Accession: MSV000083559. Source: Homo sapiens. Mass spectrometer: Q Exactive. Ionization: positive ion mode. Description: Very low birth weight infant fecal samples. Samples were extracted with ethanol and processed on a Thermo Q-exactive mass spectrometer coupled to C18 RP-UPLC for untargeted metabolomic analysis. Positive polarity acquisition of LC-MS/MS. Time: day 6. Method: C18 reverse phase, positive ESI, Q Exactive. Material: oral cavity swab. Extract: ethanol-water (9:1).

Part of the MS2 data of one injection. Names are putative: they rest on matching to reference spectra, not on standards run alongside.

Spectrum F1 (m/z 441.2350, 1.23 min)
{"msms": [[441.235, 14, "precursor"], [326.171, 45, "C15H24N3O5+"], [245.113, 9, "C10H17N2O5+"], [227.103, 74, "C10H15N2O4+"], [213.124, 15, "C10H17N2O3+"], [197.129, 59, "C10H17N2O2+"], [170.137, 10], [169.134, 100, "C9H17N2O+"], [116.071, 33, "C5H10NO2+"], [70.065, 92, "C4H8N+"]]}
Annotation: C20H33N4O7+; most likely C20H32N4O7 as [M+H]+. No structure assigned. Class: Polypeptides.
Ranked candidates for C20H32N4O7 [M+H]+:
  0.22 CC(C)C(NC(=O)C1CCCN1)C(=O)NC(CCC(=O)O)C(=O)N1CCCC1C(=O)O (in silico)
  0.78 not listed

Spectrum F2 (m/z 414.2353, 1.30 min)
{"msms": [[245.132, 11], [244.129, 100, "C10H18N3O4+"], [227.103, 7, "C10H15N2O4+"], [147.077, 35, "C5H11N2O3+"], [143.118, 10, "C7H15N2O+"], [130.050, 7, "C5H8NO3+"], [86.097, 6, "C5H12N+"], [70.065, 41, "C4H8N+"]]}
Annotation: C18H32N5O6+; most likely C18H31N5O6 as [M+H]+. No structure assigned. Class: Polypeptides.
Ranked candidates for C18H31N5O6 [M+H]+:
  0.06 CC(C)CC(NC(=O)CN)C(=O)N1CCCC1C(=O)NC(CCC(N)=O)C(=O)O (in silico)
  0.05 CCC(C)C(NC(=O)CN)C(=O)N1CCCC1C(=O)NC(CCC(N)=O)C(=O)O (in silico)
  0.89 not listed

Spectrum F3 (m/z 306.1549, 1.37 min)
{"msms": [[306.154, 7, "precursor"], [265.068, 9], [260.149, 22, "C12H22NO5+ (loss of CH2O2)"], [242.137, 9, "C12H20NO4+ (loss of CH2O2 + H2O)"], [131.090, 9], [130.086, 100, "C6H12NO2+"], [113.060, 36, "C6H9O2+"], [102.091, 22, "C5H12NO+"], [85.029, 24, "C4H5O2+"], [84.081, 36, "C5H10N+"]]}
Annotation: Best ion formula, uncertain: C13H24NO7+.

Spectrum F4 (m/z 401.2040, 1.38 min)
{"msms": [[286.139, 15, "C12H20N3O5+"], [258.145, 7, "C11H20N3O4+"], [241.119, 19, "C11H17N2O4+"], [215.139, 8, "C10H19N2O3+"], [187.072, 31, "C7H11N2O4+"], [159.077, 25, "C6H11N2O3+"], [140.068, 8], [116.071, 40, "C5H10NO2+"], [72.081, 100, "C4H10N+"], [70.066, 13, "C4H8N+"]]}
Annotation: C17H29N4O7+; most likely C17H28N4O7 as [M+H]+. No structure assigned.

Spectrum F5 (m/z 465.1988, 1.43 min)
{"msms": [[279.134, 5, "C14H19N2O4+"], [187.072, 7, "C7H11N2O4+"], [159.077, 8, "C6H11N2O3+"], [155.070, 18, "C8H11O3+"], [137.079, 7], [136.076, 100, "C8H10NO+"], [116.071, 28, "C5H10NO2+"], [70.066, 6, "C4H8N+"]]}
Annotation: C21H29N4O8+; most likely C21H28N4O8 as [M+H]+. No structure assigned.

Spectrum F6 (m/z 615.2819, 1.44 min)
{"msms": [[369.178, 8, "C16H25N4O6+"], [248.114, 11], [247.111, 100], [240.134, 11, "C11H18N3O3+"], [222.124, 11, "C11H16N3O2+"], [209.092, 8, "C10H13N2O3+"], [150.059, 19, "C5H12NO2S+"], [129.102, 26, "C6H13N2O+"], [84.081, 15, "C5H10N+"], [70.066, 84, "C4H8N+"]]}
Annotation: C26H43N6O9S+; most likely C26H42N6O9S as [M+H]+. No structure assigned. Class: Polypeptides.
Ranked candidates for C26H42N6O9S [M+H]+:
  0.21 CSCCC(NC(=O)C1CCCN1C(=O)C(CCC(=O)O)NC(=O)C(CCCCN)NC(=O)C1CCC(=O)N1)C(=O)O (in silico)
  0.79 not listed

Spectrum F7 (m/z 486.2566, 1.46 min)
{"msms": [[258.108, 7, "C10H16N3O5+"], [240.098, 10, "C10H14N3O4+"], [230.158, 12], [229.155, 100, "C11H21N2O3+"], [147.077, 7, "C5H11N2O3+"], [129.066, 26, "C5H9N2O2+"], [102.055, 12, "C4H8NO2+"], [86.097, 5, "C5H12N+"], [84.045, 15, "C4H6NO+"], [70.066, 51, "C4H8N+"]]}
Annotation: Composition C21H36N5O8+; not identified further.

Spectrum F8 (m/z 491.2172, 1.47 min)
{"msms": [[263.069, 14], [246.043, 8, "C9H12NO5S+"], [230.158, 12], [229.155, 100, "C11H21N2O3+"], [183.149, 7, "C10H19N2O+"], [183.049, 4], [182.045, 45, "C8H8NO4+"], [171.077, 10, "C7H11N2O3+"], [101.023, 5, "C4H5O3+"], [70.066, 53, "C4H8N+"]]}
Annotation: Composition C20H35N4O8S+; not identified further. Class: Polypeptides.

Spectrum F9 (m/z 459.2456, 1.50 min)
{"msms": [[218.122, 10], [217.119, 100, "C9H17N2O4+"], [215.139, 14, "C10H19N2O3+"], [86.097, 7, "C5H12N+"], [70.065, 61, "C4H8N+"]]}
Annotation: Composition C20H35N4O8+; not identified further. Class: Polypeptides.

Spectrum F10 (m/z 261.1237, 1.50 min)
{"msms": [[261.124, 89, "precursor"], [233.129, 8, "C13H17N2O2+ (loss of CO)"], [155.082, 16, "C7H11N2O2+ (piece *C1N=C(O)C2CCCN2C1=O)"], [154.074, 6], [147.044, 5, "C9H7O2+"], [137.079, 8], [136.076, 100, "C8H10NO+ tyrosine immonium"], [107.049, 23, "C7H7O+ hydroxybenzyl"], [98.060, 22, "C5H8NO+"], [70.066, 82, "C4H8N+ pyrrolinium (proline/pyrrolidine immonium)"]]}
Annotation: [M+H]+, C14H16N2O3, O=C1C(Cc2ccc(O)cc2)N=C(O)C2CCCN12, cyclo(tyrosyl-prolyl) [level 2]. Belongs to Organic acids and derivatives > Carboxylic acids and derivatives.

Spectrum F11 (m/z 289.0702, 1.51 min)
{"msms": [[289.071, 9, "precursor"], [187.039, 4, "C11H7O3+"], [183.101, 5], [163.039, 22, "C9H7O3+"], [151.039, 10, "C8H7O3+"], [139.039, 30, "C7H7O3+"], [124.046, 6], [123.044, 100, "C7H7O2+"], [95.049, 5, "C6H7O+"], [86.097, 5]]}
Annotation: C15H13O6+; most likely C15H12O6 as [M+H]+. No structure assigned.

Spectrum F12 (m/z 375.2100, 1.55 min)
{"msms": [[340.196, 20], [339.192, 81, "C17H27N2O5+ (loss of 2 H2O)"], [322.184, 18], [321.181, 100, "C17H25N2O4+ (loss of 3 H2O)"], [214.144, 66, "C11H20NO3+"], [178.123, 30, "C11H16NO+"], [116.071, 46, "C5H10NO2+"], [86.097, 45, "C5H12N+"], [72.081, 19, "C4H10N+"], [70.066, 29, "C4H8N+"]]}
Annotation: C17H31N2O7+; most likely C17H30N2O7 as [M+H]+. No structure assigned. Class: Carboxylic acids and derivatives.

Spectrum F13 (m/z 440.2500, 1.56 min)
{"msms": [[440.251, 27, "precursor"], [327.166, 29, "C14H23N4O5+"], [230.113, 17, "C9H16N3O4+"], [213.124, 49, "C10H17N2O3+"], [212.103, 67, "C9H14N3O3+"], [211.144, 17, "C11H19N2O2+"], [116.071, 18, "C5H10NO2+"], [87.055, 18, "C3H7N2O+"], [86.097, 18, "C5H12N+"], [70.065, 100, "C4H8N+"]]}
Annotation: C20H34N5O6+; most likely C20H33N5O6 as [M+H]+. No structure assigned.
Ranked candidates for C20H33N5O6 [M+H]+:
  0.13 CCC(C)C(N)C(=O)N1CCCC1C(=O)NC(CC(N)=O)C(=O)N1CCCC1C(=O)O (in silico)
  0.87 not listed

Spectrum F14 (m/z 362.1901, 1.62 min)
{"msms": [[187.108, 16, "C8H15N2O3+"], [181.050, 22, "C9H9O4+"], [176.092, 100, "C7H14NO4+"], [167.070, 32, "C9H11O3+"], [159.113, 98, "C7H15N2O2+"], [158.081, 67, "C7H12NO3+"], [102.055, 12, "C4H8NO2+"], [84.045, 21, "C4H6NO+"], [72.081, 23, "C4H10N+"], [70.066, 8, "C4H8N+"]]}
Annotation: C15H28N3O7+; most likely C15H27N3O7 as [M+H]+. No structure assigned.

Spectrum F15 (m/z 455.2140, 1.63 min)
{"msms": [[216.143, 11], [215.139, 100, "C10H19N2O3+"], [169.134, 7, "C9H17N2O+"], [84.045, 8, "C4H6NO+"], [70.065, 72, "C4H8N+"]]}
Annotation: Composition C20H31N4O8+; not identified further.

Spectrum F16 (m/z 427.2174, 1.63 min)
{"msms": [[216.143, 11], [215.139, 100, "C10H19N2O3+"], [169.134, 7, "C9H17N2O+"], [140.071, 5, "C7H10NO2+"], [70.066, 85, "C4H8N+"]]}
Annotation: C19H31N4O7+; most likely C19H30N4O7 as [M+H]+. No structure assigned.

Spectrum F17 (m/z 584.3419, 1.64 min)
{"msms": [[414.235, 83, "C18H32N5O6+"], [325.187, 37], [218.114, 64], [201.087, 65], [200.103, 90, "C8H14N3O3+"], [197.129, 44, "C10H17N2O2+"], [169.134, 90, "C9H17N2O+"], [101.071, 30, "C4H9N2O+"], [72.081, 22, "C4H10N+"], [70.066, 100, "C4H8N+"]]}
Annotation: C26H46N7O8+; most likely C26H45N7O8 as [M+H]+. No structure assigned.

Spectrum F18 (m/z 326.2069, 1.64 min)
{"msms": [[326.206, 4, "precursor"], [229.155, 6, "C11H21N2O3+ (loss of C5H7NO)"], [212.148, 6], [211.144, 46, "C11H19N2O2+"], [184.153, 9], [183.149, 81, "C10H19N2O+"], [116.071, 35, "C5H10NO2+"], [86.097, 7, "C5H12N+"], [70.066, 100, "C4H8N+"]]}
Annotation: C16H28N3O4+; most likely C16H27N3O4 as [M+H]+. No structure assigned. Class: Carboxylic acids and derivatives.
Ranked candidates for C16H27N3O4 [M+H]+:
  0.21 Pro-Leu-Pro, CC(C)CC(NC(=O)C1CCCN1)C(=O)N1CCCC1C(=O)O
  0.18 Pro-Ile-Pro, CCC(C)C(NC(=O)C1CCCN1)C(=O)N1CCCC1C(=O)O
  0.61 not listed

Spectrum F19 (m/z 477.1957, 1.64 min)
{"msms": [[477.196, 100, "precursor"], [378.127, 47], [281.074, 17], [263.064, 19], [237.121, 55, "C10H18N2NaO3+"], [235.069, 18, "C9H12N2NaO4+"], [163.039, 7, "C9H7O3+"], [140.068, 8, "C5H11NNaO2+"], [138.053, 17, "C5H9NNaO2+"], [70.065, 6, "C4H8N+"]]}
Annotation: C20H30N4NaO8+; most likely C20H30N4O8 as [M+Na]+. No structure assigned.
Ranked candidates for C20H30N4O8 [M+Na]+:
  0.21 CC(C)C(NC(=O)C1CCCN1C(=O)C(CCC(=O)O)NC(=O)C1CCC(=O)N1)C(=O)O (in silico)
  0.79 not listed

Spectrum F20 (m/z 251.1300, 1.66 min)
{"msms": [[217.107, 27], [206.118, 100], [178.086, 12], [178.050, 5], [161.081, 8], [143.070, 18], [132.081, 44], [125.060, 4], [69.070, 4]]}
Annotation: Unassigned.

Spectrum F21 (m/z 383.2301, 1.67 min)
{"msms": [[286.176, 19, "C13H24N3O4+ (loss of C5H7NO)"], [230.158, 9], [229.155, 81, "C11H21N2O3+"], [213.124, 10, "C10H17N2O3+"], [183.149, 6, "C10H19N2O+"], [155.082, 42, "C7H11N2O2+"], [127.087, 25, "C6H11N2O+"], [116.071, 7, "C5H10NO2+"], [86.097, 11, "C5H12N+"], [70.066, 100, "C4H8N+"]]}
Annotation: C18H31N4O5+; most likely C18H30N4O5 as [M+H]+. No structure assigned. Class: Polypeptides.
Ranked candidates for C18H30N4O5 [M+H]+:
  0.13 CCC(C)C(NC(=O)C1CCCN1C(=O)CNC(=O)C1CCCN1)C(=O)O (in silico)
  0.05 CC(C)CC(NC(=O)C1CCCN1C(=O)CNC(=O)C1CCCN1)C(=O)O (in silico)
  0.82 not listed

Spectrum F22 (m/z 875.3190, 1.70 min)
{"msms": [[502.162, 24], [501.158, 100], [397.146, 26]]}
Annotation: No annotation.

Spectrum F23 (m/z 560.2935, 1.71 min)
{"msms": [[330.202, 4, "C15H28N3O5+"], [231.098, 31, "C9H15N2O5+"], [218.122, 9], [217.119, 100, "C9H17N2O4+"], [203.103, 19, "C8H15N2O4+"], [140.069, 5], [86.097, 15, "C5H12N+"], [70.065, 50, "C4H8N+"]]}
Annotation: C24H42N5O10+; most likely C24H41N5O10 as [M+H]+. No structure assigned. Class: Polypeptides.
Ranked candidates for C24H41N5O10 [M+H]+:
  0.20 CCC(C)C(NC(=O)C(CCC(=O)O)NC(=O)C(N)C(C)O)C(=O)N1CCCC1C(=O)NC(C(=O)O)C(C)O (in silico)
  0.80 not listed

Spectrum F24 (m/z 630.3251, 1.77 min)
{"msms": [[630.325, 8, "precursor"], [245.132, 12], [244.129, 100], [227.103, 10], [147.076, 39, "C5H11N2O3+"], [130.050, 8, "C5H8NO3+"], [129.102, 16, "C6H13N2O+"], [120.081, 6, "C8H10N+"], [84.081, 7, "C5H10N+"], [70.065, 38, "C4H8N+"]]}
Annotation: C30H44N7O8+; most likely C30H43N7O8 as [M+H]+. No structure assigned. Class: Polypeptides.
Ranked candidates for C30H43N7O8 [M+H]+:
  0.23 NCCCCC(NC(=O)C1CCC(=O)N1)C(=O)NC(Cc1ccccc1)C(=O)N1CCCC1C(=O)NC(CCC(N)=O)C(=O)O (in silico)
  0.77 not listed

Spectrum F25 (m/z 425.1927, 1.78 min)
{"msms": [[390.174, 29], [389.171, 100, "C20H25N2O6+ (loss of 2 H2O)"], [341.150, 92, "C19H21N2O4+ (loss of CH8O4)"], [264.122, 59, "C14H18NO4+"], [263.139, 34, "C14H19N2O3+"], [198.091, 31, "C13H12NO+"], [120.081, 28, "C8H10N+"], [116.071, 67, "C5H10NO2+"], [86.097, 36, "C5H12N+"], [70.065, 42, "C4H8N+"]]}
Annotation: C20H29N2O8+; most likely C20H28N2O8 as [M+H]+. No structure assigned. Class: Carboxylic acids and derivatives.
Ranked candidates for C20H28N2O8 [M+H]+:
  0.13 O=C(CNC(Cc1ccccc1)C(=O)N1CCCC1C(=O)O)C(O)C(O)C(O)CO (in silico)
  0.04 O=C(O)C1CCCN1C(=O)C(Cc1ccccc1)NCC1(O)OC(CO)C(O)C1O (in silico)
  0.83 not listed

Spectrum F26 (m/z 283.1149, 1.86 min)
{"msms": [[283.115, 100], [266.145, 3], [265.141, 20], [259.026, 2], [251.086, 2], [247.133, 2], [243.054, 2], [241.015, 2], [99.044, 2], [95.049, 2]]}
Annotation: Not annotated.

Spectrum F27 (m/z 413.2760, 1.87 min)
{"msms": [[298.212, 18, "C15H28N3O3+"], [253.191, 8, "C14H25N2O2+"], [243.054, 6], [215.139, 36, "C10H19N2O3+"], [200.147, 10], [199.144, 100, "C10H19N2O2+"], [171.149, 61, "C9H19N2O+"], [116.071, 53, "C5H10NO2+"], [72.081, 68, "C4H10N+"], [70.065, 15, "C4H8N+"]]}
Annotation: C20H37N4O5+; most likely C20H36N4O5 as [M+H]+. No structure assigned. Class: Polypeptides.
Ranked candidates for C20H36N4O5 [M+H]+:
  0.19 CC(C)C(N)C(=O)NC(C(=O)NC(C(=O)N1CCCC1C(=O)O)C(C)C)C(C)C (in silico)
  0.81 not listed

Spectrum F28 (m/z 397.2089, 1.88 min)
{"msms": [[351.203, 16, "C17H27N4O4+ (loss of CH2O2)"], [266.113, 14, "C12H16N3O4+"], [229.155, 25, "C11H21N2O3+"], [183.149, 15, "C10H19N2O+"], [71.069, 4], [70.065, 100, "C4H8N+"]]}
Annotation: C18H29N4O6+; most likely C18H28N4O6 as [M+H]+. No structure assigned. Class: Polypeptides.
Ranked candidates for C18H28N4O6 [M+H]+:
  0.11 CCC(C)C(NC(=O)C1CCCN1C(=O)CNC(=O)C1CCC(=O)N1)C(=O)O (in silico)
  0.03 CC(C)CC(NC(=O)C1CCCN1C(=O)CNC(=O)C1CCC(=O)N1)C(=O)O (in silico)
  0.86 not listed

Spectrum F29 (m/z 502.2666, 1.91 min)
{"msms": [[502.266, 28, "precursor"], [387.203, 72, "C20H27N4O4+"], [369.192, 41, "C20H25N4O3+"], [263.139, 57, "C14H19N2O3+"], [240.134, 52, "C11H18N3O3+"], [222.124, 48, "C11H16N3O2+"], [129.102, 100, "C6H13N2O+"], [120.081, 77, "C8H10N+"], [116.071, 100, "C5H10NO2+"], [84.081, 53, "C5H10N+"]]}
Annotation: C25H36N5O6+; most likely C25H35N5O6 as [M+H]+. No structure assigned.
Ranked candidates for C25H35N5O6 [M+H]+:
  0.20 NCCCCC(NC(=O)C1CCC(=O)N1)C(=O)NC(Cc1ccccc1)C(=O)N1CCCC1C(=O)O (in silico)
  0.80 not listed

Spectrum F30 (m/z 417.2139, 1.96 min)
{"msms": [[302.149, 24, "C16H20N3O3+"], [274.155, 8, "C15H20N3O2+"], [263.139, 8, "C14H19N2O3+"], [156.085, 7], [155.082, 100, "C7H11N2O2+"], [127.087, 81, "C6H11N2O+"], [120.081, 37, "C8H10N+"], [116.071, 24, "C5H10NO2+"], [72.081, 6, "C4H10N+"], [70.065, 33, "C4H8N+"]]}
Annotation: C21H29N4O5+; most likely C21H28N4O5 as [M+H]+. No structure assigned. Class: Polypeptides.
Ranked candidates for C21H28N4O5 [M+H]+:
  0.21 NCC(=O)N1CCCC1C(=O)NC(Cc1ccccc1)C(=O)N1CCCC1C(=O)O (in silico)
  0.79 not listed
